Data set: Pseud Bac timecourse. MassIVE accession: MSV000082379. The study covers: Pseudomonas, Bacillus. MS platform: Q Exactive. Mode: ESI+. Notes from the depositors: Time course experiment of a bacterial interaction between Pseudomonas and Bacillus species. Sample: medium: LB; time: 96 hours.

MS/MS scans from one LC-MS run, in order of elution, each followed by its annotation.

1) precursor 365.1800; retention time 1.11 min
155.0428;324 (C4H8N2NaO3+)|234.0851;219 (C9H13N3NaO3+)|235.0690;24|252.0956;737 (C9H15N3NaO4+)|329.1578;57|342.1349;22|347.1705;87|348.1531;21|365.1802;1000 (C15H26N4NaO5+ precursor)
Interpretation: Ion C15H26N4NaO5+, likely [M+Na]+ of C15H26N4O5; structure open. (p = 0.99)

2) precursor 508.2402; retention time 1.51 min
120.0808;517 (C8H10N+)|141.1023;541 (C7H13N2O+)|167.0817;252 (C8H11N2O2+)|169.0973;467 (C8H13N2O2+)|185.0922;301 (C8H13N2O3+)|207.1134;408 (C11H15N2O2+)|235.1078;252 (C12H15N2O3+)|238.1188;285 (C11H16N3O3+)|256.1288;270 (C11H18N3O4+)|508.2395;1000 (C23H34N5O8+ precursor)
Interpretation: Ion C23H34N5O8+, likely [M+H]+ of C23H33N5O8; structure open. Likely class: Polypeptides. (p = 0.97).
Ranked candidates for C23H33N5O8 [M+H]+: CC(N)C(=O)N1CCCC1C(=O)NC(CO)C(=O)NC(Cc1ccccc1)C(=O)NC(CO)C(=O)O (in silico) (0.20); none of these (0.80)

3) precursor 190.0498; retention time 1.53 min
118.0863;26|120.0808;43|144.1020;391|162.0551;1000 (C9H8NO2+)|190.0500;845 (C10H8NO3+ precursor)
Interpretation: Ion C10H8NO3+, likely [M+H]+ of C10H7NO3; structure open. (p = 0.92).
Ranked candidates for C10H7NO3 [M+H]+: Kynurenic acid, O=C(O)c1cc(=O)c2ccccc2[nH]1 (0.41); (8-hydroxyquinolin-2-yl) formate, O=COc1ccc2cccc(O)c2n1 (0.07); 8-hydroxy-2-quinolinecarboxylic acid, O=C(O)c1ccc2cccc(O)c2n1 (0.03); none of these (0.49)

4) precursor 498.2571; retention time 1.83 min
86.0965;142 (C5H12N+)|127.0866;250 (C6H11N2O+)|155.0815;377 (C7H11N2O2+)|231.0976;1000 (C9H15N2O5+)|240.1712;44 (C12H22N3O2+)|268.1656;60 (C13H22N3O3+)|498.2597;39 (C22H36N5O8+ precursor)
Interpretation: Ion formula C22H36N5O8+; adduct and structure open. Likely class: Polypeptides. (p = 0.97)

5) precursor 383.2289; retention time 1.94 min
86.0965;293 (C5H12N+)|116.0705;174 (C5H10NO2+)|127.0865;643 (C6H11N2O+)|155.0814;1000 (C7H11N2O2+)|229.1545;23|240.1706;180 (C12H22N3O2+)|268.1653;283 (C13H22N3O3+)
Interpretation: Ion C18H31N4O5+, likely [M+H]+ of C18H30N4O5; structure open. Likely class: Polypeptides. (p = 0.98).
Ranked candidates for C18H30N4O5 [M+H]+: CCC(C)C(NC(=O)C1CCCN1C(=O)CN)C(=O)N1CCCC1C(=O)O (0.18); CC(C)CC(NC(=O)C1CCCN1C(=O)CN)C(=O)N1CCCC1C(=O)O (in silico) (0.08); none of these (0.74)

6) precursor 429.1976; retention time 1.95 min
84.0445;185 (C4H6NO+)|86.0965;618 (C5H12N+)|88.0394;523 (C3H6NO2+)|90.0551;304 (C3H8NO2+)|170.0448;253 (C7H8NO4+)|187.0714;292 (C7H11N2O4+)|197.1284;1000 (C10H17N2O2+)|205.0820;876 (C7H13N2O5+)|225.1236;519 (C11H17N2O3+)|340.1506;326 (C15H22N3O6+)
Interpretation: Ion C18H29N4O8+, likely [M+H]+ of C18H28N4O8; structure open. Likely class: Polypeptides. (p = 0.99)

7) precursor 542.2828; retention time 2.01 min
157.0973;1000 (C7H13N2O2+)|185.0921;484 (C8H13N2O3+)|199.1077;177 (C9H15N2O3+)|227.1027;274 (C10H15N2O4+)|243.1340;90 (C11H19N2O4+)|282.1447;76 (C13H20N3O4+)|358.1975;301 (C16H28N3O6+)|411.1873;88 (C18H27N4O7+)|455.2501;193 (C21H35N4O7+)|542.2824;219 (C24H40N5O9+ precursor)
Interpretation: Ion C24H40N5O9+, likely [M+H]+ of C24H39N5O9; structure open. Likely class: Polypeptides. (p = 1.00).
Ranked candidates for C24H39N5O9 [M+H]+: CC(C)CC(NC(=O)C(CCC(=O)O)NC(=O)C1CCCN1C(=O)C1CCCN1C(=O)C(N)CO)C(=O)O (in silico) (0.12); CCC(C)C(NC(=O)C(CCC(=O)O)NC(=O)C1CCCN1C(=O)C1CCCN1C(=O)C(N)CO)C(=O)O (in silico) (0.08); none of these (0.80)

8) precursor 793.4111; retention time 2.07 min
86.0966;24|115.0866;34|183.0765;32|183.1492;374 (C10H19N2O+)|229.1549;774 (C11H21N2O3+)|238.1183;64 (C11H16N3O3+)|266.1132;512 (C12H16N3O4+)|351.2029;1000 (C17H27N4O4+)|379.1978;219 (C18H27N4O5+)|397.2076;389
Interpretation: Ion formula C36H57N8O12+; adduct and structure open. Likely class: Polypeptides. (p = 0.93).
Ranked candidates for C18H28N4O6 [2M+H]+: CCC(C)C(NC(=O)C1CCCN1C(=O)CNC(=O)C1CCC(=O)N1)C(=O)O (in silico) (0.19); CC(C)CC(NC(=O)C1CCCN1C(=O)CNC(=O)C1CCC(=O)N1)C(=O)O (in silico) (0.03); none of these (0.78)

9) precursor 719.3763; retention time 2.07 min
98.0602;37|116.0705;54 (C5H10NO2+)|120.0807;31|126.0550;47 (C6H8NO2+)|195.1128;31|217.1338;179 (C13H17N2O+)|229.1547;95 (C11H21N2O3+)|245.1286;176 (C14H17N2O2+)|263.1390;497 (C14H19N2O3+)|360.1923;1000 (C19H26N3O4+)
Interpretation: Ion formula C38H51N6O8+; adduct and structure open. Likely class: Polypeptides. (p = 0.98)

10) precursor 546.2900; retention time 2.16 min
86.0965;88 (C5H12N+)|116.0706;219 (C5H10NO2+)|136.0758;169 (C8H10NO+)|143.1178;151 (C7H15N2O+)|183.1497;59 (C10H19N2O+)|233.1284;995 (C13H17N2O2+)|261.1233;1000 (C14H17N2O3+)|279.1341;97 (C14H19N2O4+)|376.1868;427 (C19H26N3O5+)|546.2936;160 (C27H40N5O7+ precursor)
Interpretation: Ion C27H40N5O7+, likely [M+H]+ of C27H39N5O7; structure open. Likely class: Polypeptides. (p = 0.96).
Ranked candidates for C27H39N5O7 [M+H]+: CC(N)C(=O)NC(C(=O)N1CCCC1C(=O)NC(Cc1ccc(O)cc1)C(=O)N1CCCC1C(=O)O)C(C)C (0.09); CCC(C)C(NC(=O)CN)C(=O)N1CCCC1C(=O)NC(Cc1ccc(O)cc1)C(=O)N1CCCC1C(=O)O (in silico) (0.03); none of these (0.88)

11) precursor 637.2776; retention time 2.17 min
86.0965;219 (C5H12N+)|157.0973;349 (C7H13N2O2+)|185.0921;540 (C8H13N2O3+)|217.0826;301|217.1180;317|253.1183;281|314.1708;373 (C14H24N3O5+)|315.1736;466|316.1767;320 (C16H22N5O2+)|350.1712;1000
Interpretation: Ion formula C30H42N6NaO6S+; adduct and structure open. Another ion of the same compound would help confirm this. (p = 0.95)

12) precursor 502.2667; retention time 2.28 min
84.0809;418 (C5H10N+)|116.0707;791 (C5H10NO2+)|120.0808;646 (C8H10N+)|129.1022;847 (C6H13N2O+)|222.1239;547 (C11H16N3O2+)|240.1344;515 (C11H18N3O3+)|263.1390;591 (C14H19N2O3+)|369.1922;568 (C20H25N4O3+)|387.2030;1000 (C20H27N4O4+)|502.2673;296 (C25H36N5O6+ precursor)
Interpretation: Ion C25H36N5O6+, likely [M+H]+ of C25H35N5O6; structure open. (p = 0.95).
Ranked candidates for C25H35N5O6 [M+H]+: NCCCCC(NC(=O)C1CCC(=O)N1)C(=O)NC(Cc1ccccc1)C(=O)N1CCCC1C(=O)O (in silico) (0.20); none of these (0.80)

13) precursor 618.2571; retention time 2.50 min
116.0706;96 (C5H10NO2+)|167.0815;146 (C8H11N2O2+)|195.0763;130 (C9H11N2O3+)|217.1338;1000 (C13H17N2O+)|229.1549;133 (C11H21N2O3+)|245.1286;226 (C14H17N2O2+)|259.0743;201 (C10H15N2O4S+)|356.1275;91 (C15H22N3O5S+)|360.1924;135|475.2012;138 (C23H31N4O5S+)
Interpretation: Ion C29H40N5O8S+, likely [M+H]+ of C29H39N5O8S; structure open. Likely class: Polypeptides. (p = 0.97).
Ranked candidates for C29H39N5O8S [M+H]+: CS(=O)CCC(NC(=O)C1CCC(=O)N1)C(=O)N1CCCC1C(=O)NC(Cc1ccccc1)C(=O)N1CCCC1C(=O)O (in silico) (0.14); none of these (0.86)

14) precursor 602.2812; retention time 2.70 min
136.0870;112 (C7H10N3+)|164.0821;150 (C8H10N3O+)|169.1337;1000 (C9H17N2O+)|197.1284;275 (C10H17N2O2+)|277.1653;130|338.1346;228 (C15H20N3O6+)|362.2080;212 (C19H28N3O4+)|409.2093;131 (C19H29N4O6+)|437.2045;58|602.2861;67 (C29H40N5O9+ precursor)
Interpretation: Ion C29H40N5O9+, likely [M+H]+ of C29H39N5O9; structure open. (p = 0.92).
Ranked candidates for C29H39N5O9 [M+H]+: CC(C)C(NC(=O)C1CCCN1C(=O)C(CCC(=O)O)NC(=O)C1CCC(=O)N1)C(=O)NC(Cc1ccccc1)C(=O)O (in silico) (0.20); none of these (0.80)

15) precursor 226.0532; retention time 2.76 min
84.9598;59|89.0055;25|120.0444;538 (C7H6NO+)|143.9969;45|162.0074;82|178.0322;434 (C9H8NOS+)|190.0322;66 (C10H8NOS+)|208.0428;1000 (C10H10NO2S+)|226.0534;512 (C10H12NO3S+ precursor)
Interpretation: Ion C10H12NO3S+, likely [M+H]+ of C10H11NO3S; structure open. (p = 0.96).
Ranked candidates for C10H11NO3S [M+H]+: OCC1N=C(c2ccccc2O)SC1O (in silico) (0.05); Oc1ccccc1C1=NC(C(O)O)CS1 (in silico) (0.04); OCC1(O)CSC(c2ccccc2O)=N1 (in silico) (0.03); none of these (0.88)

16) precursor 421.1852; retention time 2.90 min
84.0811;72 (C5H10N+)|203.1161;43 (C10H16N2NaO+)|229.0955;75 (C11H14N2NaO2+)|247.1054;112 (C11H16N2NaO3+)|275.1390;106 (C15H19N2O3+)|283.1051;95 (C14H16N2NaO3+)|297.1219;36|311.1012;40 (C15H16N2NaO4+)|394.1740;1000 (C20H25N3NaO4+)|421.1844;163 (C21H26N4NaO4+ precursor)
Interpretation: Ion C21H26N4NaO4+, likely [M+Na]+ of C21H26N4O4; structure open. (p = 0.98)

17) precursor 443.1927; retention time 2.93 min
82.0654;32|109.0761;734 (C6H9N2+)|116.0706;1000 (C5H10NO2+)|120.0805;67 (C8H10N+)|128.0707;33|132.0811;46 (C9H10N+)|153.0660;388 (C7H9N2O2+)|201.1391;54 (C13H17N2+)|257.1285;42 (C15H17N2O2+)|300.1342;209 (C16H18N3O3+)
Interpretation: Ion C22H27N4O6+, likely [M+H]+ of C22H26N4O6; structure open. Likely class: Carboxylic acids and derivatives. (p = 0.95)

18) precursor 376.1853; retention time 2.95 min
86.0970;76 (C5H12N+)|113.0350;70 (C4H5N2O2+)|116.0705;134 (C5H10NO2+)|120.0808;1000 (C8H10N+)|141.1023;284 (C7H13N2O+)|166.0862;318 (C9H12NO2+)|169.0975;196 (C8H13N2O2+)|211.1078;642 (C10H15N2O3+)|229.1549;205 (C11H21N2O3+)|233.1652;67 (C14H21N2O+)
Interpretation: Ion C19H26N3O5+, likely [M+H]+ of C19H25N3O5; structure open. Likely class: Carboxylic acids and derivatives. (p = 0.96).
Ranked candidates for C19H25N3O5 [M+H]+: CC(C)CC1NC(=O)C(CC(=O)NC(Cc2ccccc2)C(=O)O)NC1=O (in silico) (0.22); none of these (0.78)

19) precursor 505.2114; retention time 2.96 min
86.0967;57 (C5H12N+)|120.0809;104 (C8H10N+)|166.0863;68 (C9H12NO2+)|167.0816;124 (C8H11N2O2+)|197.1284;51 (C10H17N2O2+)|229.1539;23|263.1391;1000 (C14H19N2O3+)
Interpretation: Ion formula C24H33N4O6S+; adduct and structure open. (p = 0.94)

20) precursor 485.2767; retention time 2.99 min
84.0810;192 (C5H10N+)|105.0697;29|132.0809;847 (C9H10N+)|201.1386;1000 (C13H17N2+)|229.1340;451 (C14H17N2O+)|241.1542;251 (C12H21N2O3+)|257.1286;644 (C15H17N2O2+)|277.7169;28|388.2216;33|485.2753;32 (C26H37N4O5+ precursor)
Interpretation: Ion C26H37N4O5+, likely [M+H]+ of C26H36N4O5; structure open. Likely class: Carboxylic acids and derivatives. (p = 0.93)

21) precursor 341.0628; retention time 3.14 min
82.0652;62 (C5H8N+)|94.0652;40 (C6H8N+)|100.0216;72 (C4H6NS+)|128.0529;643 (C6H10NS+)|136.0390;43 (C7H6NO2+)|146.0271;397 (C5H8NO2S+)|172.0428;708 (C7H10NO2S+)|196.0428;77 (C9H10NO2S+)|206.0274;430 (C10H8NO2S+)|341.0627;1000 (C14H17N2O4S2+ precursor)
Interpretation: Ion C14H17N2O4S2+, likely [M+H]+ of C14H16N2O4S2; structure open. Likely class: Carboxylic acids and derivatives. (p = 0.99)

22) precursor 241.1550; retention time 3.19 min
84.0810;37 (C5H10N+)|88.0395;410 (C3H6NO2+)|98.0965;27 (C6H12N+)|116.1077;25 (C6H14NO+)|144.1020;123 (C7H14NO2+)|167.1545;89 (C10H19N2+)|181.0341;46|181.1005;28|209.0298;31|241.1546;1000 (C12H21N2O3+ precursor)
Interpretation: Ion formula C12H21N2O3+; adduct and structure open. Likely class: Carboxylic acids and derivatives. (p = 0.99)

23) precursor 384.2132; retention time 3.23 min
85.0646;43 (C5H9O+)|114.0915;33|116.0707;161 (C5H10NO2+)|123.0894;34|187.1077;133 (C8H15N2O3+)|215.1391;498 (C10H19N2O3+)|239.1396;48 (C12H19N2O3+)|267.1337;1000 (C13H19N2O4+)|338.2072;74 (C17H28N3O4+)
Interpretation: Ion C18H30N3O6+, likely [M+H]+ of C18H29N3O6; structure open. (p = 0.99)

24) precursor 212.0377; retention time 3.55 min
88.9527;100|120.0444;135 (C7H6NO+)|147.9898;37|150.0135;22|166.0321;240 (C8H8NOS+)|178.0321;144|194.0270;1000 (C9H8NO2S+)|195.0348;183 (C9H9NO2S+•)|212.0376;365 (C9H10NO3S+ precursor)
Interpretation: Ion C9H10NO3S+, likely [M+H]+ of C9H9NO3S; structure open. (p = 0.92)

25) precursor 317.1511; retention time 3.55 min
107.0490;76 (C7H7O+)|135.0808;32|149.0961;106 (C10H13O+)|191.0104;699 (C6H8O5P+)|233.0573;1000 (C9H14O5P+)|317.1521;58 (C15H26O5P+ precursor)
Interpretation: Ion C15H26O5P+, likely [M+H]+ of C15H25O5P; structure open. (p = 0.99)

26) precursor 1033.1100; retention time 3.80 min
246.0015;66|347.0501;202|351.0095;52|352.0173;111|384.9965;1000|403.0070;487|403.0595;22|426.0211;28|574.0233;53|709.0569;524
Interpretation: Unknown.

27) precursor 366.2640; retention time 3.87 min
100.0759;46 (C5H10NO+)|101.0597;115 (C5H9O2+)|118.0862;326 (C5H12NO2+)|137.0596;76 (C8H9O2+)|165.0911;105 (C10H13O2+)|221.1538;88 (C14H21O2+)|249.1850;1000 (C16H25O2+)
Interpretation: Ion formula C21H36NO4+; adduct and structure open. (p = 1.00)

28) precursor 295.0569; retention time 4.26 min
88.0218;40 (C3H6NS+)|90.9768;110|100.0217;40 (C4H6NS+)|114.0378;127 (C5H8NS+)|130.0322;952 (C5H8NOS+)|142.0322;557 (C6H8NOS+)|175.0864;73 (C10H11N2O+)|176.0200;433 (C6H10NOS2+)|190.0320;44 (C10H8NOS+)|295.0569;1000 (C13H15N2O2S2+ precursor)
Interpretation: Ion C13H15N2O2S2+, likely [M+H]+ of C13H14N2O2S2; structure open. (p = 0.89).
Ranked candidates for C13H14N2O2S2 [M+H]+: CN1C(=O)CSC1C1CSC(c2ccccc2O)=N1 (in silico) (0.19); none of these (0.81)

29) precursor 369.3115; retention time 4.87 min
109.1011;25|115.0867;726 (C5H11N2O+)|116.0706;549 (C5H10NO2+)|133.0975;189 (C5H13N2O2+)|162.8258;22|270.2896;26|306.2794;171 (C20H36NO+)|352.2850;44 (C21H38NO3+)|369.3110;1000 (C21H41N2O3+ precursor)
Interpretation: Ion C21H41N2O3+, likely [M+H]+ of C21H40N2O3; structure open. Likely class: Carboxylic acids and derivatives. (p = 1.00)

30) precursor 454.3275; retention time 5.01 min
86.0966;993 (C5H12N+)|140.1433;494 (C9H18N+)|153.1270;498 (C10H17O+)|189.1237;518 (C8H17N2O3+)|238.2169;853 (C15H28NO+)|256.2262;464|266.2112;520 (C16H28NO2+)|284.2225;444 (C16H30NO3+)|327.2622;404|426.3329;1000 (C23H44N3O4+)
Interpretation: Ion C24H44N3O5+, likely [M+H]+ of C24H43N3O5; structure open. Likely class: Peptidomimetics. (p = 0.99)
